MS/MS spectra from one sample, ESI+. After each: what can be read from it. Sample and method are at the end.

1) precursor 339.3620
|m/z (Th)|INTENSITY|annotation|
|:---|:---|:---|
|97.1016|999|C7H13+|
|83.0861|947|C6H11+|
|85.1017|517|C6H13+|
|111.1171|442|C8H15+|
|339.3625|208|C23H47O+ precursor|
|125.1327|143|C9H17+|
|95.0860|103|C7H11+|
|81.0705|98|C6H9+|
|109.1013|49|C8H13+|
|135.1171|44||
|123.1161|37||
|139.1476|36||
|289.2874|32||
|121.1014|31||
|101.0965|30||
|79.0549|28||
|135.8649|28||
|192.8827|28||
Which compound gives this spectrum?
C23H47O+; most likely C23H46O as [M+H]+. No structure assigned. Retention time: 0.1 min.

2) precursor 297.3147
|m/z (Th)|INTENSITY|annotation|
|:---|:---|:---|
|97.1017|999|C7H13+|
|83.0861|963|C6H11+|
|111.1172|438|C8H15+ loss of C12H26O|
|85.1017|383|C6H13+|
|241.1584|248||
|297.3153|193|C20H41O+ precursor|
|95.0861|187|C7H11+|
|177.1272|155||
|81.0706|139|C6H9+|
|107.0859|132||
|109.1015|114|C8H13+ loss of C12H28O|
|125.1324|112|C9H17+ loss of C11H24O|
|135.1170|86||
|121.1014|67||
|123.1167|53|C9H15+ loss of C11H26O|
|133.1014|50||
|163.1477|48||
|93.0704|47||
Identity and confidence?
Best ion formula, uncertain: C20H41O+. Retention time: 0.2 min.

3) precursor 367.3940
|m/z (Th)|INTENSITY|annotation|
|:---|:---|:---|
|97.1016|999|C7H13+|
|83.0861|974|C6H11+|
|85.1017|661|C6H13+|
|111.1171|498|C8H15+|
|367.3954|209|C25H51O+ precursor|
|125.1327|191|C9H17+|
|81.0704|123|C6H9+|
|109.1016|96|C8H13+|
|95.0861|92|C7H11+|
|135.1172|50||
|137.1330|41|C10H17+|
|139.1488|37||
|99.1176|36||
|123.1168|25||
|262.0342|23||
Identity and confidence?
Formula only (level 4): C25H50O, [M+H]+. Retention time: 0.2 min.

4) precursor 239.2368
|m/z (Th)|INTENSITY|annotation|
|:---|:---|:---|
|95.0860|999|C7H11+ loss of C9H20O|
|81.0705|666|C6H9+ loss of C10H22O|
|85.1018|425|C6H13+ loss of C10H18O|
|109.1015|424|C8H13+ loss of C8H18O|
|83.0861|327|C6H11+ loss of C10H20O|
|97.1015|188|C7H13+ loss of C9H18O|
|123.1170|171|C9H15+ loss of C7H16O|
|119.0858|101||
|79.0550|74|C6H7+ loss of C10H24O|
|85.0654|49|C5H9O+ loss of C11H22|
|137.1327|48|C10H17+ loss of C6H14O|
|93.0704|45|C7H9+ loss of C9H22O|
|91.0546|42||
|239.2357|35|C16H31O+ precursor|
|105.0702|34||
|99.0811|32||
|111.1169|31||
|121.1015|28||
What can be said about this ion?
The ion is C16H31O+. Likely class: Fatty Acyls. Retention time: 0.2 min.

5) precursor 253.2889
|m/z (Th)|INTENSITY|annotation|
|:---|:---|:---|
|85.1017|999|C6H13+ loss of C12H24|
|95.0860|243||
|81.0704|187||
|109.1016|165||
|83.0862|109|C6H11+ loss of C12H26|
|123.1169|99||
|97.1017|84|C7H13+ loss of C11H24|
|85.0654|39||
|235.2061|39||
|107.0857|38||
|147.1169|37||
|137.1323|37||
|119.0862|33||
|217.1959|30||
|151.1482|30||
|193.1949|30||
|165.0916|26||
|151.1107|26||
Which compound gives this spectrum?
The ion is C18H37+. Retention time: 0.2 min.

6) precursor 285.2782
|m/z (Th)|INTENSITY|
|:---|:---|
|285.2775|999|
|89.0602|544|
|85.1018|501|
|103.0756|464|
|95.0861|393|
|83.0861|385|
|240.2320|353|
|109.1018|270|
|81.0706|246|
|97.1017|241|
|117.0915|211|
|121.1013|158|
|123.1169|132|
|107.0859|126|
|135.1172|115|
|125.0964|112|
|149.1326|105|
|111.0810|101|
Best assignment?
Unassigned. Retention time: 0.3 min.

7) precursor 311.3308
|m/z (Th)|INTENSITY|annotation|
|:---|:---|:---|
|83.0861|999|C6H11+|
|97.1017|937|C7H13+|
|85.1018|452|C6H13+|
|111.1172|401|C8H15+|
|311.3316|234|C21H43O+ precursor|
|95.0861|181|C7H11+|
|125.1329|163|C9H17+ loss of C12H26O|
|81.0705|120|C6H9+|
|109.1014|105|C8H13+|
|135.1172|81||
|123.1173|60|C9H15+ loss of C12H28O|
|93.0702|54||
|107.0858|49||
|121.1020|48||
|91.0550|46||
|294.9563|44||
|163.1477|44||
|99.0672|42||
Best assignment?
Best ion formula, uncertain: C21H43O+. Retention time: 0.3 min.
Chance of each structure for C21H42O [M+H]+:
  henicosan-6-one, CCCCCCCCCCCCCCCC(=O)CCCCC, p=0.08
  6Z-Heneicosen-11-ol, CCCCCC=CCCCC(O)CCCCCCCCCC, p=0.03
  henicosan-5-one, CCCCCCCCCCCCCCCCC(=O)CCCC, p=0.03
  none of these, p=0.86

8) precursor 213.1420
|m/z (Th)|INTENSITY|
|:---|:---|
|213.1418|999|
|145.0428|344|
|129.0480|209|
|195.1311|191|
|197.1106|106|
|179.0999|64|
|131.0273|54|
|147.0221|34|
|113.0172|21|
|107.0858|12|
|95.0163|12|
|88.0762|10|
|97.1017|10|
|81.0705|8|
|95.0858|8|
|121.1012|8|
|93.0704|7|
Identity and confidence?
No annotation. Retention time: 4.1 min.

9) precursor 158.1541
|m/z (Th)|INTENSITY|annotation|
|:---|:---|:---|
|158.1540|999|C9H20NO+ precursor|
|102.0918|346|C5H12NO+ loss of C4H8|
|125.0028|33||
|106.9922|25||
|111.9686|23||
|95.0858|15|C7H11+ loss of C2H9NO|
|97.0080|14||
|116.1075|10||
What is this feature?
C9H20NO+; most likely C9H19NO as [M+H]+. No structure assigned. Retention time: 4.2 min.

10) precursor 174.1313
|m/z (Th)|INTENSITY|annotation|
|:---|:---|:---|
|174.1311|999|C9H20NS+ precursor|
|118.0688|240|C5H12NS+ loss of C4H8|
|132.0843|107|C6H14NS+ loss of C3H6|
|90.0376|24|C3H8NS+ loss of C6H12|
|86.0969|15|C5H12N+ loss of C4H8S|
|76.0221|13|C2H6NS+ loss of C7H14|
|148.9769|11||
|130.9666|10||
|150.9421|9||
|129.9253|7||
|109.9867|6||
|158.0040|6||
What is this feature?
The ion is C9H20NS+. Retention time: 4.3 min.

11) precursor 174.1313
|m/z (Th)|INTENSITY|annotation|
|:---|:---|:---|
|174.1312|999|C9H20NS+ precursor|
|118.0687|259|C5H12NS+ loss of C4H8|
|132.0844|107|C6H14NS+ loss of C3H6|
|90.0376|28|C3H8NS+ loss of C6H12|
|86.0967|16|C5H12N+ loss of C4H8S|
|149.9402|11||
|150.9427|10||
|76.0222|9||
|148.9771|9||
Which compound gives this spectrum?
The ion is C9H20NS+. Retention time: 5.0 min.

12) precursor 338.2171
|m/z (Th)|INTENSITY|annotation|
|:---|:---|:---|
|171.1379|999|C10H19O2+ loss of C5H13NO5|
|141.1274|626|C9H17O+ loss of C6H15NO6|
|85.0654|388|C5H9O+|
|123.1170|236|C9H15+|
|81.0706|118|C6H9+|
|83.0861|53|C6H11+|
|95.0863|36||
|97.1020|26||
|111.1173|25||
|129.0545|24||
|103.0392|24||
|109.1017|21||
Best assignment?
C15H32NO7+; most likely C15H28O7 as [M+NH4]+. No structure assigned. Retention time: 5.8 min.

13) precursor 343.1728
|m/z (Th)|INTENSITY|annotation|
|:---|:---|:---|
|343.1729|999|C15H28NaO7+ precursor|
|283.1516|314|C13H24NaO5+ loss of C2H4O2|
|313.1620|139||
|81.0704|45|C6H9+|
|83.0862|39|C6H11+|
|95.0859|33|C7H11+|
|80.9486|32||
|95.0165|30||
|171.1382|24|C10H19O2+ loss of C5H9NaO5|
|109.1014|15|C8H13+|
|97.1018|15|C7H13+|
|253.1409|14||
|90.9769|13||
|123.1177|13|C9H15+|
|105.0340|12||
|163.0752|11||
|325.2555|11||
|297.1681|9||
What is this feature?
C15H28NaO7+; most likely C15H28O7 as [M+Na]+. No structure assigned. This ion alone may not settle the call. Retention time: 5.8 min.

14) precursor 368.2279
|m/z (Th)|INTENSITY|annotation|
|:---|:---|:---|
|171.1380|999|C10H19O2+ loss of C6H15NO6|
|155.1432|389|C10H19O+|
|123.1171|206|C9H15+|
|83.0861|194|C6H11+|
|185.1536|128|C11H21O2+ loss of C5H13NO6|
|141.1272|116|C9H17O+|
|189.1487|108|C10H21O3+ loss of C6H13NO5|
|125.1327|96|C9H17+|
|99.0808|92|C6H11O+|
|85.0653|89|C5H9O+|
|143.1433|88|C9H19O+|
|81.0705|87|C6H9+|
|103.0395|40|C4H7O3+|
|173.1538|38||
|129.0548|25||
|113.0962|23||
Identity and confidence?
C16H34NO8+; most likely C16H30O8 as [M+NH4]+. No structure assigned. Retention time: 5.9 min.

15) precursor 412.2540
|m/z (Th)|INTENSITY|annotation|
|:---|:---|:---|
|185.1536|999|C11H21O2+|
|155.1431|493|C10H19O+|
|103.0394|330|C4H7O3+|
|123.1170|193|C9H15+|
|83.0861|131|C6H11+|
|203.1643|130|C11H23O3+|
|215.1643|83|C12H23O3+ loss of C6H15NO6|
|99.0809|79|C6H11O+|
|81.0705|75|C6H9+|
|173.1536|65|C10H21O2+|
|125.1327|46|C9H17+|
|143.1432|42|C9H19O+|
|113.0965|37||
Identity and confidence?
C18H38NO9+; most likely C18H34O9 as [M+NH4]+. No structure assigned. Retention time: 5.9 min.

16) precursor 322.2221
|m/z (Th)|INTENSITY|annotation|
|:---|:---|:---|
|185.1536|999|C11H21O2+ loss of C4H11NO4|
|155.1430|711|C10H19O+ loss of C5H13NO5|
|123.1170|340|C9H15+ loss of C6H17NO6|
|83.0861|212|C6H11+|
|81.0705|189|C6H9+|
|99.0809|177|C6H11O+|
|113.0964|75|C7H13O+|
|173.1536|62|C10H21O2+ loss of C5H11NO4|
|215.1641|51|C12H23O3+ loss of C3H9NO3|
|125.1327|45|C9H17+ loss of C6H15NO6|
|85.0654|38||
|141.1275|22||
|203.1644|21||
What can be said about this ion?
The ion is C15H32NO6+. Retention time: 5.9 min.

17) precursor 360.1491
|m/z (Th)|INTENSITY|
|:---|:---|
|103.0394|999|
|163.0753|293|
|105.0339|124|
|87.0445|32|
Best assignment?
Unassigned. Retention time: 6.0 min.

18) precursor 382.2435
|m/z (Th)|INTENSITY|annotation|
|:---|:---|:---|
|185.1537|999|C11H21O2+ loss of C6H15NO6|
|155.1431|748|C10H19O+|
|123.1171|298|C9H15+|
|103.0394|289|C4H7O3+|
|83.0862|138|C6H11+|
|81.0705|118|C6H9+|
|99.0809|116|C6H11O+|
|215.1641|112|C12H23O3+ loss of C5H13NO5|
|173.1536|103|C10H21O2+|
|203.1645|76|C11H23O3+ loss of C6H13NO5|
|125.1328|40|C9H17+|
|113.0963|40||
|85.0655|31||
|143.1433|29||
|153.1273|28||
Annotation?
C17H36NO8+; most likely C17H32O8 as [M+NH4]+. No structure assigned. Retention time: 6.0 min.

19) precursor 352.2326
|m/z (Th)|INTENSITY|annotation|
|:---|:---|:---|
|185.1537|999|C11H21O2+ loss of C5H13NO5|
|155.1431|691|C10H19O+ loss of C6H15NO6|
|123.1171|296|C9H15+|
|83.0862|167|C6H11+|
|81.0705|152|C6H9+|
|103.0394|145|C4H7O3+|
|99.0810|128|C6H11O+|
|173.1538|77|C10H21O2+ loss of C6H13NO5|
|215.1641|69|C12H23O3+ loss of C4H11NO4|
|113.0964|57|C7H13O+|
|203.1644|39||
|125.1325|37||
|85.0653|32||
|141.1270|22||
Identity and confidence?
C16H34NO7+; most likely C16H30O7 as [M+NH4]+. No structure assigned. Likely class: Carboxylic acids and derivatives. Retention time: 6.1 min.

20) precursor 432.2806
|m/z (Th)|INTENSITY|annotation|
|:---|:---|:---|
|89.0603|999|C4H9O2+|
|133.0861|712|C6H13O3+|
|415.2533|209||
|177.1124|185|C8H17O4+|
|119.0859|128|C9H11+|
|87.0446|76|C4H7O2+|
|135.0806|64|C9H11O+|
|217.9918|55||
|223.8842|48||
|166.2160|41||
What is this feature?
Nonaethylene glycol, OCCOCCOCCOCCOCCOCCOCCOCCOCCO or a close isomer (C18H38O10, [M+NH4]+). Likely class: Organooxygen compounds. Retention time: 6.2 min.
Chance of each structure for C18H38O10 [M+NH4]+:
  Nonaethylene glycol, OCCOCCOCCOCCOCCOCCOCCOCCOCCO, p=0.49
  none of these, p=0.51

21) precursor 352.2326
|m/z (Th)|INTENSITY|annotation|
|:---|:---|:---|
|185.1536|999|C11H21O2+ loss of C5H13NO5|
|155.1430|647|C10H19O+ loss of C6H15NO6|
|123.1170|309|C9H15+|
|83.0861|164|C6H11+|
|81.0705|150|C6H9+|
|99.0808|144|C6H11O+|
|103.0394|111|C4H7O3+|
|215.1642|71|C12H23O3+ loss of C4H11NO4|
|173.1538|65|C10H21O2+ loss of C6H13NO5|
|113.0963|58|C7H13O+|
|125.1328|52|C9H17+|
|203.1644|36||
|153.1276|26||
|143.1437|25||
|85.0653|21||
What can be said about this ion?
C16H34NO7+; most likely C16H30O7 as [M+NH4]+. No structure assigned. Likely class: Carboxylic acids and derivatives. Retention time: 6.4 min.

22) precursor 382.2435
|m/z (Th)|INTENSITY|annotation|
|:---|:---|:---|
|185.1537|999|C11H21O2+ loss of C6H15NO6|
|155.1431|649|C10H19O+|
|123.1171|274|C9H15+|
|103.0394|263|C4H7O3+|
|83.0862|181|C6H11+|
|81.0705|120|C6H9+|
|99.0809|118|C6H11O+|
|173.1537|89|C10H21O2+|
|215.1640|82|C12H23O3+ loss of C5H13NO5|
|203.1644|62|C11H23O3+ loss of C6H13NO5|
|113.0964|57|C7H13O+|
|125.1328|39||
|143.1430|35||
|153.1272|23||
|85.0651|21||
|141.1272|20||
What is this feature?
C17H36NO8+; most likely C17H32O8 as [M+NH4]+. No structure assigned. Retention time: 6.5 min.

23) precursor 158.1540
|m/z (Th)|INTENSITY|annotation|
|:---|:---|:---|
|158.1540|999|C9H20NO+ precursor|
|102.0918|340|C5H12NO+ loss of C4H8|
|87.0559|180||
|100.0760|26|C5H10NO+ loss of C4H10|
|141.0545|21||
|98.0715|14||
|141.1215|12||
|116.1071|10||
|129.1053|9||
|98.0975|8||
Identity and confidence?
C9H20NO+; most likely C9H19NO as [M+H]+. No structure assigned. Retention time: 6.6 min.

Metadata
Instrument: Q Exactive
Run type: blank
Data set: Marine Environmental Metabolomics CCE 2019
